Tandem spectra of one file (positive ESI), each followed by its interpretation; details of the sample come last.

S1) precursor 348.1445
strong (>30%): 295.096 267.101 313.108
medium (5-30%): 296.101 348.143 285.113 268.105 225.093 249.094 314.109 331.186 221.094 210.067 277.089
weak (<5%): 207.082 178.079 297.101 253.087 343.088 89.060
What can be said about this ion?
Ion C18H22NO6+, likely [M+NH4]+ of C18H18O6; structure open. It comes off at 193 s.
Chance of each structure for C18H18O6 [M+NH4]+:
- O=C(O)CCc1ccc(O)c(-c2cc(CCC(=O)O)ccc2O)c1 (9%)
- 2,2-bis(3-hydroxyphenyl)hexanedioic acid, O=C(O)CCCC(C(=O)O)(c1cccc(O)c1)c1cccc(O)c1 (4%)
- O=C(O)CCc1cccc(O)c1-c1c(O)cccc1CCC(=O)O (in silico) (3%)
- other (84%)
Assigned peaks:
- m/z 267.101 C17H15O3+
- m/z 285.113 C17H17O4+
- m/z 295.096 C18H15O4+
- m/z 313.108 C18H17O5+
- m/z 348.143 C18H22NO6+ (precursor)

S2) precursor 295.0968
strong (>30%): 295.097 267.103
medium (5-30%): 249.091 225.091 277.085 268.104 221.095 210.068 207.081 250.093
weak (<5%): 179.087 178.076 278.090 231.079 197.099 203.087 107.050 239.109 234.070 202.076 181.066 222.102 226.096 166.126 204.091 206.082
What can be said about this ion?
Composition C18H15O4+; not identified further. It comes off at 193 s.
Assigned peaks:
- m/z 107.050 C7H7O+
- m/z 203.087 C16H11+
- m/z 207.081 C15H11O+
- m/z 210.068 C14H10O2+•
- m/z 225.091 C15H13O2+
- m/z 249.091 C17H13O2+
- m/z 267.103 C17H15O3+
- m/z 277.085 C18H13O3+
- m/z 295.097 C18H15O4+ (precursor)

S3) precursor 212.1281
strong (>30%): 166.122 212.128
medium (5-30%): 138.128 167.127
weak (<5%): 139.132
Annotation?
Ion C11H18NO3+, likely [M+H]+ of C11H17NO3; structure open. Likely class: Carboxylic acids and derivatives. It comes off at 196 s.
Assigned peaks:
- m/z 138.128 C9H16N+
- m/z 166.122 C10H16NO+
- m/z 212.128 C11H18NO3+ (precursor)

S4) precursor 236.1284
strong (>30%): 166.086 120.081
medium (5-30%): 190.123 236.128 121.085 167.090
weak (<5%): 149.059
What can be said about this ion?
Level 2: Phe-C4:0 | C13H17NO3 | [M+H]+ | c1ccc(CC(NC(=O)CCC)C(=O)O)cc1. It comes off at 207 s.
Assigned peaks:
- m/z 120.081 C8H10N+ phenylalanine immonium
- m/z 149.059 C9H9O2+ from *C(Cc1ccccc1)C(=O)O
- m/z 166.086 C9H12NO2+ from *NC(Cc1ccccc1)C(=O)O
- m/z 190.123 C12H16NO+
- m/z 236.128 C13H18NO3+ (precursor)

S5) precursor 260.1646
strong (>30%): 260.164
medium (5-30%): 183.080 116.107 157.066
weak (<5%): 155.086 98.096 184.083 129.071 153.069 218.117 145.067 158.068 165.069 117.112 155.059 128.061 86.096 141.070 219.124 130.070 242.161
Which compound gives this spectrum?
Ion C16H22NO2+, likely [M+H]+ of C16H21NO2; structure open. Likely class: Naphthalenes. It comes off at 208 s.
Assigned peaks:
- m/z 86.096 C5H12N+
- m/z 98.096 C6H12N+
- m/z 116.107 C6H14NO+
- m/z 129.071 C10H9+
- m/z 141.070 C11H9+
- m/z 155.086 C12H11+
- m/z 157.066 C11H9O+
- m/z 183.080 C13H11O+
- m/z 218.117 C13H16NO2+
- m/z 260.164 C16H22NO2+ (precursor)

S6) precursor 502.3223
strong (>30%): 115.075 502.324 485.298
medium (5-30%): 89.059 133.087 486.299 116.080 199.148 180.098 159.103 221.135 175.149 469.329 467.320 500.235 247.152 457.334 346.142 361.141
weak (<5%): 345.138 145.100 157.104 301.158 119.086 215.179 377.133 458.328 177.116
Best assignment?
Composition C22H48NO11+; not identified further. It comes off at 216 s.
Assigned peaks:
- m/z 89.059 C4H9O2+
- m/z 115.075 C6H11O2+
- m/z 119.086 C9H11+
- m/z 175.149 C13H19+
- m/z 199.148 C15H19+
- m/z 502.324 C22H48NO11+ (precursor)

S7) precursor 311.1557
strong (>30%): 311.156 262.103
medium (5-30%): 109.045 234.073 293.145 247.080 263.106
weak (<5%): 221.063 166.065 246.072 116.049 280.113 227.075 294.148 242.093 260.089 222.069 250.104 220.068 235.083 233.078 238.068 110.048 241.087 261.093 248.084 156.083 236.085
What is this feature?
Best structure, with high confidence: N-desmethyl-citalopram, CNCCCC1(c2ccc(F)cc2)OCc2cc(C#N)ccc21 (C19H19FN2O, [M+H]+). Likely class: Benzene and substituted derivatives. It comes off at 224 s.
Chance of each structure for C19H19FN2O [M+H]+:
- N-desmethyl-citalopram, CNCCCC1(c2ccc(F)cc2)OCc2cc(C#N)ccc21 (92%)
- other (8%)
Assigned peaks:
- m/z 109.045 C7H6F+ fluorobenzyl
- m/z 116.049 C8H6N+
- m/z 166.065 C12H8N+
- m/z 221.063 C15H8FN+•
- m/z 227.075 C14H10FNO+•
- m/z 247.080 C17H10FN+•
- m/z 250.104 C17H13FN+
- m/z 262.103 C18H13FN+
- m/z 280.113 C18H15FNO+
- m/z 293.145 C19H18FN2+
- m/z 311.156 C19H20FN2O+ (precursor)

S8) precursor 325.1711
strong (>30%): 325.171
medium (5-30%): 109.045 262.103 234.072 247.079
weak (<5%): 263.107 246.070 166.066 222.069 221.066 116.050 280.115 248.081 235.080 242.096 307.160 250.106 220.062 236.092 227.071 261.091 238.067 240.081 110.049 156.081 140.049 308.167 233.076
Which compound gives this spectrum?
Citalopram, C20H21FN2O, [M+H]+, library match (level 2). SMILES CN(C)CCCC1(c2ccc(F)cc2)OCc2cc(C#N)ccc21. Compound class: Benzenoids > Benzene and substituted derivatives. It comes off at 226 s.
Assigned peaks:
- m/z 109.045 C7H6F+ fluorobenzyl
- m/z 116.050 C8H6N+
- m/z 140.049 C10H6N+
- m/z 156.081 C11H10N+
- m/z 233.076 C17H10F+
- m/z 235.080 C16H10FN+•
- m/z 238.067 C15H9FNO+ from *C1(c2ccc(F)cc2)OCc2cc(C#N)ccc21
- m/z 240.081 C15H11FNO+ from *C1(c2ccc(F)cc2)OCc2cc(C#N)ccc21
- m/z 247.079 C17H10FN+•
- m/z 262.103 C18H13FN+
- m/z 307.160 C20H20FN2+
- m/z 325.171 C20H22FN2O+ (precursor)

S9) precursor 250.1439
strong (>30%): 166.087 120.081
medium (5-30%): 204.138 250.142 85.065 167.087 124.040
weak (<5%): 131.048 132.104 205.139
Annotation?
Composition C14H20NO3+; not identified further. Likely class: Carboxylic acids and derivatives. It comes off at 232 s.
Assigned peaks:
- m/z 85.065 C5H9O+
- m/z 120.081 C8H10N+
- m/z 124.040 C6H6NO2+
- m/z 166.087 C9H12NO2+
- m/z 204.138 C13H18NO+
- m/z 250.142 C14H20NO3+ (precursor)

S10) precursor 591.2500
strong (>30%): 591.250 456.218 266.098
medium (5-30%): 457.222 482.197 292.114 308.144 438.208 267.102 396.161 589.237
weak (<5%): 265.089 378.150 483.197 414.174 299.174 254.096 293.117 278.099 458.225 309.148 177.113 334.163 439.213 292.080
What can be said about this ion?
Ion C33H36FN2O7+, likely [M+H]+ of C33H35FN2O7; structure open. Likely class: Pyrroles. It comes off at 236 s.
Assigned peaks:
- m/z 254.096 C19H12N+
- m/z 266.098 C17H13FNO+
- m/z 292.114 C19H15FNO+
- m/z 308.144 C23H18N+
- m/z 483.197 C31H28FO4+
- m/z 591.250 C33H36FN2O7+ (precursor)

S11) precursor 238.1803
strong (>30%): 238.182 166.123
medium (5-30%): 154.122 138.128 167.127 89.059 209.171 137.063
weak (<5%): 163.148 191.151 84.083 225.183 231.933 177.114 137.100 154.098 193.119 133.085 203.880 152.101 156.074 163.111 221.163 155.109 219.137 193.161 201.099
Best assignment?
Composition C14H24NO2+; not identified further. It comes off at 247 s.
Assigned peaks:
- m/z 138.128 C9H16N+
- m/z 154.122 C9H16NO+
- m/z 163.111 C11H15O+
- m/z 163.148 C12H19+
- m/z 166.123 C10H16NO+
- m/z 238.182 C14H24NO2+ (precursor)

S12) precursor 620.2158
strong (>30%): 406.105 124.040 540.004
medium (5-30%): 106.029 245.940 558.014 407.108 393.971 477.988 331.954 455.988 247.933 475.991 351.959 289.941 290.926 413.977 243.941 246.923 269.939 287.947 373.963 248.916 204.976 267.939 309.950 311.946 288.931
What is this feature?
No confident match or formula. It comes off at 253 s.

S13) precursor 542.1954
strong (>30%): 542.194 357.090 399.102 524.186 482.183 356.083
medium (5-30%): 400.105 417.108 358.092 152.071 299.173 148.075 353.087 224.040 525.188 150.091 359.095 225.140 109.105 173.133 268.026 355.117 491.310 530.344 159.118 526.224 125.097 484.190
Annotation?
C25H26F2N7O5+ fits the precursor and fragments; [M+H]+ of C25H25F2N7O5. Structure not assigned. It comes off at 255 s.
Assigned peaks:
- m/z 173.133 C13H17+
- m/z 224.040 C10H6F2N2O2+•
- m/z 355.117 C13H16FN6O5+
- m/z 357.090 C18H14FN2O5+
- m/z 399.102 C18H13F2N6O3+
- m/z 417.108 C21H15N5O5+•
- m/z 482.183 C24H25FN5O5+
- m/z 484.190 C23H24F2N7O3+
- m/z 524.186 C25H24F2N7O4+
- m/z 542.194 C25H26F2N7O5+ (precursor)

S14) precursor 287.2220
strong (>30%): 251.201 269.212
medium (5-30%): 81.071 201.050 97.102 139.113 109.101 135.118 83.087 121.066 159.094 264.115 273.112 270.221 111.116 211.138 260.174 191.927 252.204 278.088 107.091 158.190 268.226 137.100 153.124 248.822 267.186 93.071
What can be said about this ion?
Composition C16H31O4+; not identified further. It comes off at 264 s.
Assigned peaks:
- m/z 97.102 C7H13+
- m/z 109.101 C8H13+
- m/z 111.116 C8H15+
- m/z 121.066 C8H9O+
- m/z 135.118 C10H15+
- m/z 251.201 C16H27O2+
- m/z 269.212 C16H29O3+

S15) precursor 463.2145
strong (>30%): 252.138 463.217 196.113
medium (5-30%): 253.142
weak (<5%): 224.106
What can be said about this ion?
Best structure, with high confidence: desmethyl loperamide, CNC(=O)C(CCN1CCC(O)(c2ccc(Cl)cc2)CC1)(c1ccccc1)c1ccccc1 (C28H31ClN2O2, [M+H]+). Likely class: Benzene and substituted derivatives. It comes off at 267 s.
Chance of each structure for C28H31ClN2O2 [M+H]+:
- desmethyl loperamide, CNC(=O)C(CCN1CCC(O)(c2ccc(Cl)cc2)CC1)(c1ccccc1)c1ccccc1 (99%)
- other (1%)
Assigned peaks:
- m/z 196.113 C14H14N+
- m/z 252.138 C17H18NO+ from *CCC(C(=O)NC)(c1ccccc1)c1ccccc1
- m/z 463.217 C28H32ClN2O2+ (precursor)

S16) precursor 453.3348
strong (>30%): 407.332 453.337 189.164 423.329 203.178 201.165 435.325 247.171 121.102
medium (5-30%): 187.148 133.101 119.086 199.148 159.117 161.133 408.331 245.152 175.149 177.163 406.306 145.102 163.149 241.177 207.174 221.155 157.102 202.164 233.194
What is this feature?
Composition C30H45O3+; not identified further. Likely class: Prenol lipids. It comes off at 279 s.
Assigned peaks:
- m/z 119.086 C9H11+
- m/z 121.102 C9H13+
- m/z 133.101 C10H13+
- m/z 145.102 C11H13+
- m/z 157.102 C12H13+
- m/z 159.117 C12H15+
- m/z 161.133 C12H17+
- m/z 175.149 C13H19+
- m/z 177.163 C13H21+
- m/z 187.148 C14H19+
- m/z 189.164 C14H21+
- m/z 199.148 C15H19+
- m/z 201.165 C15H21+
- m/z 207.174 C14H23O+
- m/z 407.332 C29H43O+
- m/z 435.325 C30H43O2+
- m/z 453.337 C30H45O3+ (precursor)

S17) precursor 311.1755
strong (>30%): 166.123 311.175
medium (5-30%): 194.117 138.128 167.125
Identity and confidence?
Ion C19H23N2O2+, likely [M+H]+ of C19H22N2O2; structure open. It comes off at 279 s.
Assigned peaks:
- m/z 138.128 C9H16N+
- m/z 166.123 C10H16NO+
- m/z 194.117 C11H16NO2+
- m/z 311.175 C19H23N2O2+ (precursor)

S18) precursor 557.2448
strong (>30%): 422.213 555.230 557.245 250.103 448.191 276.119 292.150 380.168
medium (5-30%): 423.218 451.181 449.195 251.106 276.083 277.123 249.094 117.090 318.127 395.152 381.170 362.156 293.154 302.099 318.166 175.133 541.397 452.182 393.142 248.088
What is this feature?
Ion C33H34FN2O5+, likely [M+H]+ of C33H33FN2O5; structure open. Likely class: Pyrroles. It comes off at 282 s.
Chance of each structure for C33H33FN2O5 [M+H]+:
- O-Hydroxyatorvastatin lactone, CC(C)c1c(C(=O)Nc2ccccc2O)c(-c2ccccc2)c(-c2ccc(F)cc2)n1CCC1CC(O)CC(=O)O1 (18%)
- P-Hydroxyatorvastatin lactone, CC(C)c1c(C(=O)Nc2ccc(O)cc2)c(-c2ccccc2)c(-c2ccc(F)cc2)n1CCC1CC(O)CC(=O)O1 (9%)
- other (73%)
Assigned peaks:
- m/z 117.090 C6H13O2+
- m/z 175.133 C9H19O3+
- m/z 248.088 C17H11FN+
- m/z 250.103 C17H13FN+
- m/z 276.083 C18H11FNO+
- m/z 276.119 C19H15FN+
- m/z 292.150 C20H19FN+
- m/z 302.099 C20H13FNO+
- m/z 318.166 C22H21FN+
- m/z 362.156 C23H21FNO2+
- m/z 380.168 C26H21FN2+•
- m/z 557.245 C33H34FN2O5+ (precursor)

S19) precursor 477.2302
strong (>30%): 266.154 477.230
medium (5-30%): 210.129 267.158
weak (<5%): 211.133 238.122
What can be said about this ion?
Loperamide, C29H33ClN2O2, [M+H]+, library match (level 2). SMILES CN(C)C(=O)C(CCN1CCC(O)(c2ccc(Cl)cc2)CC1)(c1ccccc1)c1ccccc1. Class: Benzenoids / Benzene and substituted derivatives. It comes off at 287 s.
Assigned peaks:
- m/z 210.129 C15H16N+
- m/z 238.122 C16H16NO+ from *C(C(=O)N(C)C)(c1ccccc1)c1ccccc1
- m/z 266.154 C18H20NO+ from *CCC(C(=O)N(C)C)(c1ccccc1)c1ccccc1
- m/z 477.230 C29H34ClN2O2+ (precursor)

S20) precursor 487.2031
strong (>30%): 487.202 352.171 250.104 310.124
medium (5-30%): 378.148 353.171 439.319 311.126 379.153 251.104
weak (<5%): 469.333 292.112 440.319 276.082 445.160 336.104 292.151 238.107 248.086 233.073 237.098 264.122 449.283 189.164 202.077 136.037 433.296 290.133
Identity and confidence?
Ion C29H28FN2O4+, likely [M+H]+ of C29H27FN2O4; structure open. It comes off at 289 s.
Chance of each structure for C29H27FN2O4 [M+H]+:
- CC(C)c1c(C(=O)Nc2ccc(O)cc2)c(-c2ccccc2)c(-c2ccc(F)cc2)n1CCC(=O)O (in silico) (22%)
- other (78%)
Assigned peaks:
- m/z 189.164 C14H21+
- m/z 233.073 C12H10FN2O2+
- m/z 238.107 C12H16NO4+
- m/z 250.104 C17H13FN+
- m/z 251.104 C12H15N2O4+
- m/z 276.082 C18H11FNO+
- m/z 292.112 C22H14N+
- m/z 336.104 C20H15FNO3+
- m/z 487.202 C29H28FN2O4+ (precursor)

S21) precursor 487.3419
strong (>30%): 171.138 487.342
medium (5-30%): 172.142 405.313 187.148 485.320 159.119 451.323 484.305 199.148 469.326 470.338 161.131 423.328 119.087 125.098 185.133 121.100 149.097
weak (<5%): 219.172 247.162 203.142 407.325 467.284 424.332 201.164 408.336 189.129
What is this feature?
Composition C30H47O5+; not identified further. It comes off at 296 s.
Chance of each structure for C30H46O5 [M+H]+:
- Quillaic acid, CC1(C)CCC2(C(=O)O)C(O)CC3(C)C(=CCC4C5(C)CCC(O)C(C)(C=O)C5CCC43C)C2C1 (13%)
- Bassic acid, CC1(C)CCC2(C(=O)O)CCC3(C)C(=CCC4C5(C)CC(O)C(O)C(C)(CO)C5=CCC43C)C2C1 (4%)
- 2alpha,19alpha-Dihydroxy-3-oxo-urs-12-en-28-oic acid, CC1CCC2(C(=O)O)CCC3(C)C(=CCC4C5(C)CC(O)C(=O)C(C)(C)C5CCC43C)C2C1(C)O (4%)
- other (79%)
Assigned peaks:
- m/z 119.087 C9H11+
- m/z 149.097 C10H13O+
- m/z 171.138 C10H19O2+
- m/z 185.133 C14H17+
- m/z 187.148 C14H19+
- m/z 199.148 C15H19+
- m/z 201.164 C15H21+
- m/z 451.323 C30H43O3+
- m/z 487.342 C30H47O5+ (precursor)

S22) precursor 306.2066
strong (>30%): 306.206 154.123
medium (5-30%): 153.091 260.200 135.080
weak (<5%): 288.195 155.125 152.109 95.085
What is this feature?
Ion C18H28NO3+, likely [M+H]+ of C18H27NO3; structure open. It comes off at 309 s.
Assigned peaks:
- m/z 135.080 C9H11O+
- m/z 153.091 C9H13O2+
- m/z 154.123 C9H16NO+
- m/z 288.195 C18H26NO2+
- m/z 306.206 C18H28NO3+ (precursor)

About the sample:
Source: Homo sapiens
Instrument: maXis impact HD
Run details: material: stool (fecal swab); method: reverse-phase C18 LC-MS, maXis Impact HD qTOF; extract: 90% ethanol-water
Title: American Gut Phase 1 - Metabolomics
